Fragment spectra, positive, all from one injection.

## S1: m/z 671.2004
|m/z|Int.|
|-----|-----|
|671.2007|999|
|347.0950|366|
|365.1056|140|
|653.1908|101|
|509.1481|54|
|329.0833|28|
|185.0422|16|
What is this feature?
Ion formula C24H40NaO20+; adduct and structure open. Likely class: Organooxygen compounds. tR 2.2 min.
Peak assignments: m/z 671.2007 C24H40NaO20+ precursor | m/z 653.1908 C24H38NaO19+ (H2O lost) | m/z 509.1481 C18H30NaO15+ (C6H10O5 lost) | m/z 365.1056 C12H22NaO11+ | m/z 347.0950 C12H20NaO10+ | m/z 185.0422 C6H10NaO5+

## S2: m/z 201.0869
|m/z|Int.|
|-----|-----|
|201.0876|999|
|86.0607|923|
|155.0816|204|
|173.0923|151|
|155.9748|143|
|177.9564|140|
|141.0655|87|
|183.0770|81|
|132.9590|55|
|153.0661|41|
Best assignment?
Ion C8H13N2O4+, likely [M+H]+ of C8H12N2O4; structure open. Likely class: Carboxylic acids and derivatives. tR 2.2 min.
Candidates for C8H12N2O4 [M+H]+, with the chance of each: O=C1C(CO)N=C(O)C2CC(O)CN12, p=47% | O=C1NC(CO)C(=O)N2CCOCC12, p=5% | O=C1NC(CO)C(=O)N2CCC(O)C12 (in silico), p=4% | something else, p=44%
Peak assignments: m/z 201.0876 C8H13N2O4+ precursor | m/z 183.0770 C8H11N2O3+ (H2O lost) | m/z 173.0923 C7H13N2O3+ (CO lost) | m/z 155.0816 C7H11N2O2+ (CH2O2 lost) | m/z 153.0661 C7H9N2O2+ (CH4O2 lost) | m/z 141.0655 C6H9N2O2+ (C2H4O2 lost) | m/z 86.0607 C4H8NO+ (C4H5NO3 lost)

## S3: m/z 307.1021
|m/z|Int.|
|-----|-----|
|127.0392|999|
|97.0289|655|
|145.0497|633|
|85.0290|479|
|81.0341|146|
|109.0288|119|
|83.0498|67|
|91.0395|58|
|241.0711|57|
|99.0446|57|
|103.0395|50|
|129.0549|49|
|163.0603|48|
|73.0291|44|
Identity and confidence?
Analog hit: Turanose | OCC1OC(OC2C(O)C(O)COC2(O)CO)C(O)C(O)C1O | [M+H-H2O]+ | delta -18.0106 | -H2O. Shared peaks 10, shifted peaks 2. That gives C12H19O9+. Treat the relationship as a lead only. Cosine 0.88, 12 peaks. tR 2.3 min.
Peak assignments: m/z 241.0711 C11H13O6+ (CH6O3 lost) | m/z 163.0603 C6H11O5+ (C6H8O4 lost) | m/z 145.0497 C6H9O4+ (C6H10O5 lost) | m/z 127.0392 C6H7O3+ (C6H12O6 lost) | m/z 109.0288 C6H5O2+ (C6H14O7 lost) | m/z 103.0395 C4H7O3+ | m/z 99.0446 C5H7O2+ | m/z 97.0289 C5H5O2+ | m/z 91.0395 C3H7O3+ | m/z 85.0290 C4H5O2+ | m/z 81.0341 C5H5O+ | m/z 73.0291 C3H5O2+

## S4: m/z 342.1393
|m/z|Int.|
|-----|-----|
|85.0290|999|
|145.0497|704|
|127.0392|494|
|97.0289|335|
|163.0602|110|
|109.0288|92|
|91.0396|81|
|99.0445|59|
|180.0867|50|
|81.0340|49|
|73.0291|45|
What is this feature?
Ion C12H24NO10+, likely [M+NH4]+ of C12H20O10; structure open. tR 2.3 min.
Candidates for C12H20O10 [M+NH4]+, with the chance of each: bis-fructose 2',1:2,1'-dianhydride, OCC1OC2(COC3(CO2)OC(CO)C(O)C3O)C(O)C1O, p=11% | OCC1OC(O)C(O)C(O)C1OC1OC2COC(C2O)C1O, p=10% | OCC1OC2OCC3(OCC(O)C(O)C3O)OC2C(O)C1O, p=10% | OCC1OC2OC3C(OC(CO)C(O)C3O)OC2C(O)C1O, p=10% | OCC1OC2OCC3(OC(CO)C(O)C3O)OC2C(O)C1O, p=9% | something else, p=50%
Peak assignments: m/z 180.0867 C6H14NO5+ (C6H10O5 lost) | m/z 163.0602 C6H11O5+ (C6H13NO5 lost) | m/z 145.0497 C6H9O4+ (C6H15NO6 lost) | m/z 127.0392 C6H7O3+ | m/z 109.0288 C6H5O2+ | m/z 99.0445 C5H7O2+ | m/z 97.0289 C5H5O2+ | m/z 91.0396 C3H7O3+ | m/z 85.0290 C4H5O2+ | m/z 81.0340 C5H5O+ | m/z 73.0291 C3H5O2+

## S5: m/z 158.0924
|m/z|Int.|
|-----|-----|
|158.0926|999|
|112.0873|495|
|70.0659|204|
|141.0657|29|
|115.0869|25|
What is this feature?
Ion C6H12N3O2+, likely [M+H]+ of C6H11N3O2; structure open. Likely class: Carboxylic acids and derivatives. tR 2.3 min.
Candidates for C6H11N3O2 [M+H]+, with the chance of each: 2-amino-5-(cyanoamino)pentanoic acid, N#CNCCCC(N)C(=O)O, p=16% | NC1=NCCCC(C(=O)O)N1, p=16% | 2-amino-2-(propyliminomethylimino)acetic acid, CCCN=CN=C(N)C(=O)O, p=4% | something else, p=64%
Peak assignments: m/z 158.0926 C6H12N3O2+ precursor | m/z 141.0657 C6H9N2O2+ (NH3 lost) | m/z 115.0869 C5H11N2O+ (HNCO lost) | m/z 112.0873 C5H10N3+ (CH2O2 lost) | m/z 70.0659 C4H8N+ (C2H4N2O2 lost)

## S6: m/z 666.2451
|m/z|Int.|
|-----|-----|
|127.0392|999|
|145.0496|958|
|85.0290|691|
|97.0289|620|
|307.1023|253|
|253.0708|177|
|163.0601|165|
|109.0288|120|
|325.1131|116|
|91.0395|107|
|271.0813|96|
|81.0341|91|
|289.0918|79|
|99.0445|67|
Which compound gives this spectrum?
Ion C24H44NO20+, likely [M+NH4]+ of C24H40O20; structure open. Likely class: Organooxygen compounds. tR 2.4 min.
Candidates for C24H40O20 [M+NH4]+, with the chance of each: Cyclotetraglucose, OCC1OC2OCC3OC(OC4C(O)C(CO)OC(OCC5OC(OC(C1O)C2O)C(O)C(O)C5O)C4O)C(O)C(O)C3O, p=7% | OC1C2COC3OC(COC4OC(COC5OC(COC(O2)C(O)C1O)C(O)C(O)C5O)C(O)C(O)C4O)C(O)C(O)C3O, p=5% | something else, p=88%
Peak assignments: m/z 325.1131 C12H21O10+ | m/z 289.0918 C12H17O8+ | m/z 271.0813 C12H15O7+ | m/z 253.0708 C12H13O6+ | m/z 163.0601 C6H11O5+ | m/z 145.0496 C6H9O4+ | m/z 127.0392 C6H7O3+ | m/z 109.0288 C6H5O2+ | m/z 99.0445 C5H7O2+ | m/z 97.0289 C5H5O2+ | m/z 91.0395 C3H7O3+ | m/z 85.0290 C4H5O2+ | m/z 81.0341 C5H5O+

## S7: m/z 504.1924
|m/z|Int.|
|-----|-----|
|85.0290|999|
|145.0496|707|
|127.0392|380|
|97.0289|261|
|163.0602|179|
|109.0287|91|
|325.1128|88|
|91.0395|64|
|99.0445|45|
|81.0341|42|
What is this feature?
Ion C18H34NO15+, likely [M+NH4]+ of C18H30O15; structure open. Likely class: Organooxygen compounds. tR 2.4 min.
Peak assignments: m/z 163.0602 C6H11O5+ | m/z 145.0496 C6H9O4+ | m/z 127.0392 C6H7O3+ | m/z 109.0287 C6H5O2+ | m/z 99.0445 C5H7O2+ | m/z 97.0289 C5H5O2+ | m/z 91.0395 C3H7O3+ | m/z 85.0290 C4H5O2+ | m/z 81.0341 C5H5O+

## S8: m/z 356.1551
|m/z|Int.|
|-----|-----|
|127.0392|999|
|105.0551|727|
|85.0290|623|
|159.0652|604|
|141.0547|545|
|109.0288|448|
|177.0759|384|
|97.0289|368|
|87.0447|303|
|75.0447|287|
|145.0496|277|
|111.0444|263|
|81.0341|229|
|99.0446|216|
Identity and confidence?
Ion C13H26NO10+, likely [M+NH4]+ of C13H22O10; structure open. tR 2.5 min.
Peak assignments: m/z 177.0759 C7H13O5+ (C6H13NO5 lost) | m/z 159.0652 C7H11O4+ (C6H15NO6 lost) | m/z 145.0496 C6H9O4+ | m/z 141.0547 C7H9O3+ | m/z 127.0392 C6H7O3+ | m/z 111.0444 C6H7O2+ | m/z 109.0288 C6H5O2+ | m/z 105.0551 C4H9O3+ | m/z 99.0446 C5H7O2+ | m/z 97.0289 C5H5O2+ | m/z 87.0447 C4H7O2+ | m/z 85.0290 C4H5O2+ | m/z 81.0341 C5H5O+ | m/z 75.0447 C3H7O2+

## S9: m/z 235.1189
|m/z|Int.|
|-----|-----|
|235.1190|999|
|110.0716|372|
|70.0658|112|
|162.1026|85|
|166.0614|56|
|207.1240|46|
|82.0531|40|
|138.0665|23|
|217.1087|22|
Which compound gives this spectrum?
Ion formula C11H15N4O2+; adduct and structure open. Likely class: Carboxylic acids and derivatives. tR 2.5 min.
Peak assignments: m/z 235.1190 C11H15N4O2+ precursor | m/z 217.1087 C11H13N4O+ (H2O lost) | m/z 207.1240 C10H15N4O+ (CO lost) | m/z 166.0614 C7H8N3O2+ (C4H7N lost) | m/z 162.1026 C9H12N3+ (C2H3NO2 lost) | m/z 138.0665 C6H8N3O+ (C5H7NO lost) | m/z 110.0716 C5H8N3+ (C6H7NO2 lost) | m/z 70.0658 C4H8N+ (C7H7N3O2 lost)

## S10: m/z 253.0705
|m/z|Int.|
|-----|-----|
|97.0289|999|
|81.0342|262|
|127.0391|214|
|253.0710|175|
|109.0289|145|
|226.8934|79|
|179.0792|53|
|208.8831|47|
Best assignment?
Ion formula C12H13O6+; adduct and structure open. tR 2.5 min.
Peak assignments: m/z 253.0710 C12H13O6+ precursor | m/z 127.0391 C6H7O3+ (C6H6O3 lost) | m/z 109.0289 C6H5O2+ (C6H8O4 lost) | m/z 97.0289 C5H5O2+ (C7H8O4 lost) | m/z 81.0342 C5H5O+ (C7H8O5 lost)

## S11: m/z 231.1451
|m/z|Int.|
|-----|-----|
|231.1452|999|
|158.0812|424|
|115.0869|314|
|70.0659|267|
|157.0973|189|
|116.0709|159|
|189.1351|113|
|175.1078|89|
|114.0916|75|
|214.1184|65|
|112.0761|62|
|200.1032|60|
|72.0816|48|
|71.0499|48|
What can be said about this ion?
Ion C9H19N4O3+, likely [M+H]+ of C9H18N4O3; structure open. Likely class: Carboxylic acids and derivatives. tR 2.5 min.
Peak assignments: m/z 231.1452 C9H19N4O3+ precursor | m/z 214.1184 C9H16N3O3+ (NH3 lost) | m/z 200.1032 C8H14N3O3+ (CH5N lost) | m/z 189.1351 C7H17N4O2+ (C2H2O lost) | m/z 175.1078 C7H15N2O3+ (C2H4N2 lost) | m/z 158.0812 C7H12NO3+ (C2H7N3 lost) | m/z 157.0973 C7H13N2O2+ (C2H6N2O lost) | m/z 116.0709 C5H10NO2+ (C4H9N3O lost) | m/z 115.0869 C5H11N2O+ (C4H8N2O2 lost) | m/z 114.0916 C6H12NO+ (C3H7N3O2 lost) | m/z 112.0761 C6H10NO+ (C3H9N3O2 lost) | m/z 72.0816 C4H10N+ (C5H9N3O3 lost) | m/z 71.0499 C4H7O+ (C5H12N4O2 lost) | m/z 70.0659 C4H8N+ (C5H11N3O3 lost)

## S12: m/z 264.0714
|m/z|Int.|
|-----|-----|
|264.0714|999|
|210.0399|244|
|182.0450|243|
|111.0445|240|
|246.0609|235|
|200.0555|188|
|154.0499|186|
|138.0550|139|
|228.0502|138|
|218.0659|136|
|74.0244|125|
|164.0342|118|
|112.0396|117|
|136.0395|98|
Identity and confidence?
Ion formula C9H14NO8+; adduct and structure open. tR 2.6 min.
Peak assignments: m/z 264.0714 C9H14NO8+ precursor | m/z 246.0609 C9H12NO7+ (H2O lost) | m/z 228.0502 C9H10NO6+ (2 H2O lost) | m/z 218.0659 C8H12NO6+ (CH2O2 lost) | m/z 210.0399 C9H8NO5+ (3 H2O lost) | m/z 200.0555 C8H10NO5+ (CH2O2 + H2O lost) | m/z 182.0450 C8H8NO4+ (CH6O4 lost) | m/z 164.0342 C8H6NO3+ (CH8O5 lost) | m/z 154.0499 C7H8NO3+ (C2H6O5 lost) | m/z 138.0550 C7H8NO2+ (C2H6O6 lost) | m/z 136.0395 C7H6NO2+ (C2H8O6 lost) | m/z 112.0396 C5H6NO2+ (C4H8O6 lost) | m/z 111.0445 C6H7O2+ (C3H7NO6 lost) | m/z 74.0244 C2H4NO2+ (C7H10O6 lost)

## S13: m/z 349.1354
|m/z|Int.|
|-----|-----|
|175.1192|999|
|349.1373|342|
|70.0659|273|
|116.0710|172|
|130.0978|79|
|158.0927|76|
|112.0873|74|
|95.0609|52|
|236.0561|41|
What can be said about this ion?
Ion C12H21N4O8+, likely [M+H]+ of C12H20N4O8; structure open. tR 2.7 min.
Candidates for C12H20N4O8 [M+H]+, with the chance of each: N=C(N)NCCCC(NC(=O)C(O)(CC(=O)O)CC(=O)O)C(=O)O, p=9% | NC(N)=NCCCC(N)C(=O)OC(=O)CC(O)(CC(=O)O)C(=O)O, p=4% | N2-(2-Carboxymethyl-2-hydroxysuccinoyl)arginine, COC(=O)C(O)(CC(=O)O)C(=O)NC(CCCNC(=N)N)C(=O)O, p=3% | something else, p=84%
Peak assignments: m/z 349.1373 C12H21N4O8+ precursor | m/z 236.0561 C11H10NO5+ (CH11N3O3 lost) | m/z 175.1192 C6H15N4O2+ (C6H6O6 lost) | m/z 158.0927 C6H12N3O2+ (C6H9NO6 lost) | m/z 130.0978 C5H12N3O+ | m/z 116.0710 C5H10NO2+ | m/z 112.0873 C5H10N3+ | m/z 95.0609 C5H7N2+ | m/z 70.0659 C4H8N+

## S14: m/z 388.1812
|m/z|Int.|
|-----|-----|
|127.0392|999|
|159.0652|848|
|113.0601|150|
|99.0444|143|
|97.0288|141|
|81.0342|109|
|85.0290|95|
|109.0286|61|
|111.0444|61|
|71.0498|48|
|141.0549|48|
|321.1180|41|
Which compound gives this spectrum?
Ion C14H30NO11+, likely [M+NH4]+ of C14H26O11; structure open. tR 2.7 min.
Peak assignments: m/z 159.0652 C7H11O4+ | m/z 141.0549 C7H9O3+ | m/z 127.0392 C6H7O3+ | m/z 113.0601 C6H9O2+ | m/z 111.0444 C6H7O2+ | m/z 109.0286 C6H5O2+ | m/z 99.0444 C5H7O2+ | m/z 97.0288 C5H5O2+ | m/z 85.0290 C4H5O2+ | m/z 81.0342 C5H5O+ | m/z 71.0498 C4H7O+

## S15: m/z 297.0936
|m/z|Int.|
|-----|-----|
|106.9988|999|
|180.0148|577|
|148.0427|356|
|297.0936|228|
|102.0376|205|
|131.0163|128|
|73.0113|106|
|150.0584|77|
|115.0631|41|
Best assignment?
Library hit: Penicillamine disulfide; C10H20N2O4S2; [M+H]+; CC(C)(SSC(C)(C)C(N)C(=O)O)C(N)C(=O)O. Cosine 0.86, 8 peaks. tR 2.7 min.
Peak assignments: m/z 297.0936 C10H21N2O4S2+ precursor | m/z 180.0148 C5H10NO2S2+ (C5H11NO2 lost) | m/z 150.0584 C5H12NO2S+ (C5H9NO2S lost) | m/z 148.0427 C5H10NO2S+ (C5H11NO2S lost) | m/z 131.0163 C5H7O2S+ (C5H14N2O2S lost) | m/z 106.9988 C3H7S2+ (C7H14N2O4 lost) | m/z 102.0376 C4H8NS+ (C6H13NO4S lost)

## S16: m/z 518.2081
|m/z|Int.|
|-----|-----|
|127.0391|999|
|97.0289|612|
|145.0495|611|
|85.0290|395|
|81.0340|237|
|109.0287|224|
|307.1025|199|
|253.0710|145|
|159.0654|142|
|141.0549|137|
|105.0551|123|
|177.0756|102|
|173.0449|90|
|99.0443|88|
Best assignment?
Ion C19H36NO15+, likely [M+NH4]+ of C19H32O15; structure open. tR 2.8 min.
Peak assignments: m/z 307.1025 C12H19O9+ | m/z 253.0710 C12H13O6+ | m/z 177.0756 C7H13O5+ | m/z 173.0449 C7H9O5+ | m/z 159.0654 C7H11O4+ | m/z 145.0495 C6H9O4+ | m/z 141.0549 C7H9O3+ | m/z 127.0391 C6H7O3+ | m/z 109.0287 C6H5O2+ | m/z 105.0551 C4H9O3+ | m/z 99.0443 C5H7O2+ | m/z 97.0289 C5H5O2+ | m/z 85.0290 C4H5O2+ | m/z 81.0340 C5H5O+

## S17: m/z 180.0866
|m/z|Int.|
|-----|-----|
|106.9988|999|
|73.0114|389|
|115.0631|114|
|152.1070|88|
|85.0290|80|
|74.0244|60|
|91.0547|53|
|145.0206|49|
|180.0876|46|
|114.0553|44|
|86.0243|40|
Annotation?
Ion formula C6H14NO5+; adduct and structure open. May be an in-source fragment. tR 2.8 min.
Peak assignments: m/z 180.0876 C6H14NO5+ precursor | m/z 114.0553 C5H8NO2+ (CH6O3 lost) | m/z 106.9988 C2H3O5+ (C4H11N lost) | m/z 86.0243 C3H4NO2+ (C3H10O3 lost) | m/z 85.0290 C4H5O2+ (C2H9NO3 lost) | m/z 74.0244 C2H4NO2+ (C4H10O3 lost)

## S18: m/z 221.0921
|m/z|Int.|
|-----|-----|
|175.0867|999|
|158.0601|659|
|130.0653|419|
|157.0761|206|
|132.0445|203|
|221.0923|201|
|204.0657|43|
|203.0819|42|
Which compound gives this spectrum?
Ion C11H13N2O3+, likely [M+H]+ of C11H12N2O3; structure open. Likely class: Indoles and derivatives. tR 2.9 min.
Candidates for C11H12N2O3 [M+H]+, with the chance of each: Oxindolylalanine, NC(CC1C(=O)Nc2ccccc21)C(=O)O, p=38% | O=C(O)C1CC2c3ccccc3NOC2N1, p=4% | 2-(3-amino-2-oxo-3,4-dihydro-1H-quinolin-4-yl)acetic acid, NC1C(=O)Nc2ccccc2C1CC(=O)O, p=4% | O=C(O)C1CC2(O)c3ccccc3NC2N1, p=3% | something else, p=51%
Peak assignments: m/z 221.0923 C11H13N2O3+ precursor | m/z 204.0657 C11H10NO3+ (NH3 lost) | m/z 203.0819 C11H11N2O2+ (H2O lost) | m/z 175.0867 C10H11N2O+ (CH2O2 lost) | m/z 158.0601 C10H8NO+ (CH5NO2 lost) | m/z 157.0761 C10H9N2+ (CH2O2 + H2O lost) | m/z 132.0445 C8H6NO+ (C3H7NO2 lost) | m/z 130.0653 C9H8N+ (C2H5NO3 lost)

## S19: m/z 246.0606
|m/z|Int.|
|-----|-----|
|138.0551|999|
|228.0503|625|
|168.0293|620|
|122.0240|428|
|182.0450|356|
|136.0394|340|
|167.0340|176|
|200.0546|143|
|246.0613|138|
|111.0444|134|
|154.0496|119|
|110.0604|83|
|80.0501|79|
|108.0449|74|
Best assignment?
Ion C9H12NO7+, likely [M+H]+ of C9H11NO7; structure open. Likely class: Carboxylic acids and derivatives. tR 2.9 min.
Peak assignments: m/z 246.0613 C9H12NO7+ precursor | m/z 228.0503 C9H10NO6+ (H2O lost) | m/z 182.0450 C8H8NO4+ (CH2O2 + H2O lost) | m/z 168.0293 C7H6NO4+ (C2H6O3 lost) | m/z 167.0340 C8H7O4+ (CH5NO3 lost) | m/z 154.0496 C7H8NO3+ (C2H4O4 lost) | m/z 138.0551 C7H8NO2+ (C2H4O5 lost) | m/z 136.0394 C7H6NO2+ (C2H6O5 lost) | m/z 122.0240 C6H4NO2+ (C3H8O5 lost) | m/z 111.0444 C6H7O2+ (C3H5NO5 lost) | m/z 110.0604 C6H8NO+ (C3H4O6 lost) | m/z 108.0449 C6H6NO+ (C3H6O6 lost) | m/z 80.0501 C5H6N+ (C4H6O7 lost)

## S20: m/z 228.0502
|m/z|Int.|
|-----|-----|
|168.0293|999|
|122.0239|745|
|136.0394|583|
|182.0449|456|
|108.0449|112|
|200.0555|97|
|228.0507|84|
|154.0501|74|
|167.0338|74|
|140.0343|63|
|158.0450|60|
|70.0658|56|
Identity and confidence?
Ion formula C9H10NO6+; adduct and structure open. Co-elutes with S19, which gives this ion as a fragment: possibly formed in the source. tR 2.9 min.
Peak assignments: m/z 228.0507 C9H10NO6+ precursor | m/z 200.0555 C8H10NO5+ (CO lost) | m/z 182.0449 C8H8NO4+ (CH2O2 lost) | m/z 168.0293 C7H6NO4+ (C2H4O2 lost) | m/z 167.0338 C8H7O4+ (CH3NO2 lost) | m/z 158.0450 C6H8NO4+ (C3H2O2 lost) | m/z 154.0501 C7H8NO3+ (C2H2O3 lost) | m/z 140.0343 C6H6NO3+ (C3H4O3 lost) | m/z 136.0394 C7H6NO2+ (C2H4O4 lost) | m/z 122.0239 C6H4NO2+ (C3H6O4 lost) | m/z 108.0449 C6H6NO+ (C3H4O5 lost)

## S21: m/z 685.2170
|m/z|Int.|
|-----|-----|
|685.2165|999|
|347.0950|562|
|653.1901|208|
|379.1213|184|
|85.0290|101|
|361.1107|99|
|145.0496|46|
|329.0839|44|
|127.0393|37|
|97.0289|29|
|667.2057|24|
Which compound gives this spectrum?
Ion C25H42NaO20+, likely [M+Na]+ of C25H42O20; structure open. Likely class: Organooxygen compounds. tR 2.9 min.
Peak assignments: m/z 685.2165 C25H42NaO20+ precursor | m/z 667.2057 C25H40NaO19+ (H2O lost) | m/z 653.1901 C24H38NaO19+ (CH4O lost) | m/z 379.1213 C13H24NaO11+ | m/z 361.1107 C13H22NaO10+ | m/z 347.0950 C12H20NaO10+ | m/z 145.0496 C6H9O4+ | m/z 127.0393 C6H7O3+ | m/z 97.0289 C5H5O2+ | m/z 85.0290 C4H5O2+

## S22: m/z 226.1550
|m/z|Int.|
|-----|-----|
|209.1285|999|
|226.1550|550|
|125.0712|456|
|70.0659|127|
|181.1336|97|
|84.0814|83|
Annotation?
Ion C11H20N3O2+, likely [M+H]+ of C11H19N3O2; structure open. Likely class: Carboxylic acids and derivatives. tR 3.1 min.
Candidates for C11H19N3O2 [M+H]+, with the chance of each: NCCCCC1NC(=O)C2CCCN2C1=O, p=30% | something else, p=70%
Peak assignments: m/z 226.1550 C11H20N3O2+ precursor | m/z 209.1285 C11H17N2O2+ (NH3 lost) | m/z 181.1336 C10H17N2O+ (CH3NO lost) | m/z 125.0712 C6H9N2O+ (C5H11NO lost) | m/z 84.0814 C5H10N+ (C6H10N2O2 lost) | m/z 70.0659 C4H8N+ (C7H12N2O2 lost)

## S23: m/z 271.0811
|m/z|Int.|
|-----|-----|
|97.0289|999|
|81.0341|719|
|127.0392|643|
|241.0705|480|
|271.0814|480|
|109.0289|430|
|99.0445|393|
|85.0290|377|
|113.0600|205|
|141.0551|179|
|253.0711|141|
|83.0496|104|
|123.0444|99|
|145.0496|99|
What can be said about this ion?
Ion formula C12H15O7+; adduct and structure open. tR 3.1 min.
Peak assignments: m/z 271.0814 C12H15O7+ precursor | m/z 253.0711 C12H13O6+ (H2O lost) | m/z 241.0705 C11H13O6+ (CH2O lost) | m/z 145.0496 C6H9O4+ (C6H6O3 lost) | m/z 141.0551 C7H9O3+ (C5H6O4 lost) | m/z 127.0392 C6H7O3+ (C6H8O4 lost) | m/z 123.0444 C7H7O2+ (C5H8O5 lost) | m/z 113.0600 C6H9O2+ (C6H6O5 lost) | m/z 109.0289 C6H5O2+ (C6H10O5 lost) | m/z 99.0445 C5H7O2+ (C7H8O5 lost) | m/z 97.0289 C5H5O2+ (C7H10O5 lost) | m/z 85.0290 C4H5O2+ (C8H10O5 lost) | m/z 83.0496 C5H7O+ (C7H8O6 lost) | m/z 81.0341 C5H5O+ (C7H10O6 lost)

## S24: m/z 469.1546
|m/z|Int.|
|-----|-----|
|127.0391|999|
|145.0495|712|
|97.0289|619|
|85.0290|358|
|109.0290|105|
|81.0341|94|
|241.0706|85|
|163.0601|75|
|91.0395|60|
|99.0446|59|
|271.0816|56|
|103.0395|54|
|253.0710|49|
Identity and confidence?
Ion formula C18H29O14+; adduct and structure open. tR 3.2 min.
Peak assignments: m/z 271.0816 C12H15O7+ (C6H14O7 lost) | m/z 253.0710 C12H13O6+ | m/z 241.0706 C11H13O6+ | m/z 163.0601 C6H11O5+ | m/z 145.0495 C6H9O4+ | m/z 127.0391 C6H7O3+ | m/z 109.0290 C6H5O2+ | m/z 103.0395 C4H7O3+ | m/z 99.0446 C5H7O2+ | m/z 97.0289 C5H5O2+ | m/z 91.0395 C3H7O3+ | m/z 85.0290 C4H5O2+ | m/z 81.0341 C5H5O+

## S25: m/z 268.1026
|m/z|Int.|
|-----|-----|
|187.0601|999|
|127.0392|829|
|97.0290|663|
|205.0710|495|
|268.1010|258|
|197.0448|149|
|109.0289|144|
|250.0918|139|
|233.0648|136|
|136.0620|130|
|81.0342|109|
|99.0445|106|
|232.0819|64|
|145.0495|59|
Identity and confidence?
Ion formula C9H18NO8+; adduct and structure open. tR 3.2 min.
Peak assignments: m/z 268.1010 C9H18NO8+ precursor | m/z 232.0819 C9H14NO6+ (2 H2O lost) | m/z 205.0710 C8H13O6+ (CH5NO2 lost) | m/z 197.0448 C9H9O5+ (H9NO3 lost) | m/z 187.0601 C8H11O5+ (CH7NO3 lost) | m/z 145.0495 C6H9O4+ (C3H9NO4 lost) | m/z 127.0392 C6H7O3+ (C3H11NO5 lost) | m/z 109.0289 C6H5O2+ (C3H13NO6 lost) | m/z 99.0445 C5H7O2+ (C4H11NO6 lost) | m/z 97.0290 C5H5O2+ (C4H13NO6 lost) | m/z 81.0342 C5H5O+ (C4H13NO7 lost)

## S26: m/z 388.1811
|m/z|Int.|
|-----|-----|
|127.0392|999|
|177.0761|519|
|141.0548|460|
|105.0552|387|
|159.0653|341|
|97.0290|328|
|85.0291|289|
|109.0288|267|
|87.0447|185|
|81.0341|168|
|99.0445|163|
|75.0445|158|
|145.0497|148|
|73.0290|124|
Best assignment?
Ion C14H30NO11+, likely [M+NH4]+ of C14H26O11; structure open. Likely class: Organooxygen compounds. tR 3.3 min.
Peak assignments: m/z 177.0761 C7H13O5+ | m/z 159.0653 C7H11O4+ | m/z 145.0497 C6H9O4+ | m/z 141.0548 C7H9O3+ | m/z 127.0392 C6H7O3+ | m/z 109.0288 C6H5O2+ | m/z 105.0552 C4H9O3+ | m/z 99.0445 C5H7O2+ | m/z 97.0290 C5H5O2+ | m/z 87.0447 C4H7O2+ | m/z 85.0291 C4H5O2+ | m/z 81.0341 C5H5O+ | m/z 75.0445 C3H7O2+ | m/z 73.0290 C3H5O2+

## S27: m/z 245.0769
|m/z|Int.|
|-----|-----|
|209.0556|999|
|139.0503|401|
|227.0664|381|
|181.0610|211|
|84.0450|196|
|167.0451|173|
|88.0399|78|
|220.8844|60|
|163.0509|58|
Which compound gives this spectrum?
Ion formula C9H13N2O6+; adduct and structure open. tR 3.4 min.
Peak assignments: m/z 227.0664 C9H11N2O5+ (H2O lost) | m/z 209.0556 C9H9N2O4+ (2 H2O lost) | m/z 181.0610 C8H9N2O3+ (CH2O2 + H2O lost) | m/z 167.0451 C7H7N2O3+ (C2H6O3 lost) | m/z 163.0509 C8H7N2O2+ (CH6O4 lost) | m/z 139.0503 C6H7N2O2+ (C3H6O4 lost) | m/z 88.0399 C3H6NO2+ (C6H7NO4 lost) | m/z 84.0450 C4H6NO+ (C5H7NO5 lost)

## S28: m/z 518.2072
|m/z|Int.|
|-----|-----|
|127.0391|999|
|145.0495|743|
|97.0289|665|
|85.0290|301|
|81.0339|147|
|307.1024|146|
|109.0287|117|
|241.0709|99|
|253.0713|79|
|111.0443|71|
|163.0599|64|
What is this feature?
Ion C19H36NO15+, likely [M+NH4]+ of C19H32O15; structure open. tR 3.5 min.
Peak assignments: m/z 307.1024 C12H19O9+ | m/z 253.0713 C12H13O6+ | m/z 241.0709 C11H13O6+ | m/z 163.0599 C6H11O5+ | m/z 145.0495 C6H9O4+ | m/z 127.0391 C6H7O3+ | m/z 111.0443 C6H7O2+ | m/z 109.0287 C6H5O2+ | m/z 97.0289 C5H5O2+ | m/z 85.0290 C4H5O2+ | m/z 81.0339 C5H5O+

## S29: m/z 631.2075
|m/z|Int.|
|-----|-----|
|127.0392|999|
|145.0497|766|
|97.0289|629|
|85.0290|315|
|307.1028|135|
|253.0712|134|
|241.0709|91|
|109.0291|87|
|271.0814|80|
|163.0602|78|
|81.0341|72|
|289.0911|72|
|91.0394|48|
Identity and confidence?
Ion formula C24H39O19+; adduct and structure open. tR 3.5 min.
Peak assignments: m/z 307.1028 C12H19O9+ | m/z 271.0814 C12H15O7+ | m/z 253.0712 C12H13O6+ | m/z 241.0709 C11H13O6+ | m/z 163.0602 C6H11O5+ | m/z 145.0497 C6H9O4+ | m/z 127.0392 C6H7O3+ | m/z 109.0291 C6H5O2+ | m/z 97.0289 C5H5O2+ | m/z 91.0394 C3H7O3+ | m/z 85.0290 C4H5O2+ | m/z 81.0341 C5H5O+

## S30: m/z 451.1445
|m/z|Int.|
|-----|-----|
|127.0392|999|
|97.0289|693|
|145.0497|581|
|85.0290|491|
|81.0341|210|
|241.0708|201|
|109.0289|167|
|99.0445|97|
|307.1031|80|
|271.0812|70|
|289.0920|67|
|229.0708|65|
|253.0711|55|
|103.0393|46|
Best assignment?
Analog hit: Licoagroside B | Cc1occc(=O)c1OC1OC(COC(=O)CC(C)(O)CC(=O)O)C(O)C(O)C1O | [M+H]+ | delta +18.0106 | +H2O. 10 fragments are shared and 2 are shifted. Ion formula C18H27O13+. The scaffold is a hypothesis. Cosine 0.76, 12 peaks. tR 3.5 min.
Peak assignments: m/z 307.1031 C12H19O9+ (C6H8O4 lost) | m/z 289.0920 C12H17O8+ (C6H10O5 lost) | m/z 271.0812 C12H15O7+ (C6H12O6 lost) | m/z 145.0497 C6H9O4+ | m/z 127.0392 C6H7O3+ | m/z 109.0289 C6H5O2+ | m/z 103.0393 C4H7O3+ | m/z 99.0445 C5H7O2+ | m/z 97.0289 C5H5O2+ | m/z 85.0290 C4H5O2+ | m/z 81.0341 C5H5O+

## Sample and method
Species named by the depositors: Streptomyces
MS platform: Q Exactive
Title: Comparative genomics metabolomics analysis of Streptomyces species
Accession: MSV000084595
